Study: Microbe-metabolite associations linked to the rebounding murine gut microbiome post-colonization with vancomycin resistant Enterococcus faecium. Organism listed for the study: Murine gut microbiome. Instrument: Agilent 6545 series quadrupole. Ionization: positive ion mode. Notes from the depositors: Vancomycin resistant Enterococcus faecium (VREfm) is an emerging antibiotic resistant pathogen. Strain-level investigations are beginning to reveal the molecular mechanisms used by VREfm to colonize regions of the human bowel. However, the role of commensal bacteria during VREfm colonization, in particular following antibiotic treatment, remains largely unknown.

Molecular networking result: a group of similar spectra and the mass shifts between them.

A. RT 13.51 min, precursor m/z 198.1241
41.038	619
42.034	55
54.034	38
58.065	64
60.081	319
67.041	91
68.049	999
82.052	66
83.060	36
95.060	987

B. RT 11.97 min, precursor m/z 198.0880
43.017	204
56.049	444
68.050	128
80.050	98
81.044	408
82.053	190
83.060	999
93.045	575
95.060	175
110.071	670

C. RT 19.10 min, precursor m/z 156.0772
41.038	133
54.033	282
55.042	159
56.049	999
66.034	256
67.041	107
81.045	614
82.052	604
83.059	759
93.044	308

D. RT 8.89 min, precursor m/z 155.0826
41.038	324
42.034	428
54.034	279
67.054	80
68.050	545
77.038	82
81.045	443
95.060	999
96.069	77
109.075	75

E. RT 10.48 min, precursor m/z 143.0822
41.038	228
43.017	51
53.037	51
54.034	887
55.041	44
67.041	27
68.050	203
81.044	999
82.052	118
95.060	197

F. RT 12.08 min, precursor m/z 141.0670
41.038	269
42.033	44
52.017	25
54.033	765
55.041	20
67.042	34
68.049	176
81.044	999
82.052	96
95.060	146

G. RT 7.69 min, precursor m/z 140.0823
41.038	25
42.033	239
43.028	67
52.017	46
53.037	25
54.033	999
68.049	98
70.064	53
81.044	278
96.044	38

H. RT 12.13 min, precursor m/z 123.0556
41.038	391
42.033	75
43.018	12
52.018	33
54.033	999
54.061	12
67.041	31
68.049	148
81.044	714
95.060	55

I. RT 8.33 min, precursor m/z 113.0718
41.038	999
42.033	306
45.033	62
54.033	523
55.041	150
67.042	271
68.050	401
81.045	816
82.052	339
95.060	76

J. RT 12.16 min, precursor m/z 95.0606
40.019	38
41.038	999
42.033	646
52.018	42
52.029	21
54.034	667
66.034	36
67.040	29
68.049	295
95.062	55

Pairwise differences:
C to B: +42.011, +C2H2O
F to C: +15.010, +HN
F to E: +2.015, +H2
H to F: +18.011, +H2O
I to F: +27.995, +CO
G to F: +0.985, +O -HN
F to D: +14.016, +CH2
J to H: +27.995, +CO
D to A: +43.042, +C2H5N

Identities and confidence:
C: Neutral formula C6H9N3O2 ([M+H]+); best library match histidine, SMILES c1(CC(N)C(=O)O)c[nH]cn1. Class: Organic acids and derivatives / Carboxylic acids and derivatives.
B: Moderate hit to N-Acetylhistidine, O=C(O)C(Cc1c[nH]cn1)NC(C)=O; C8H11N3O3 as [M+H]+. The formula is firmer than the structure. Class: Organic acids and derivatives / Carboxylic acids and derivatives.
F: Ion C6H9N2O2+, likely [M+H]+ of C6H8N2O2; structure open.
E: Ion formula C6H11N2O2+; adduct and structure open. Class: Azoles.
H: Ion C6H7N2O+, likely [M+H]+ of C6H6N2O; structure open.
I: Ion C5H9N2O+, likely [M+H]+ of C5H8N2O; structure open. Class: Azoles. Estimated probability 1.00.
G: Ion formula C6H10N3O+; adduct and structure open.
D: Ion C7H11N2O2+, likely [M+H]+ of C7H10N2O2; structure open. Class: Azoles. Estimated probability 0.97.
J: Ion formula C5H7N2+; adduct and structure open. May be an in-source fragment.
A: Ion formula C9H16N3O2+; adduct and structure open.
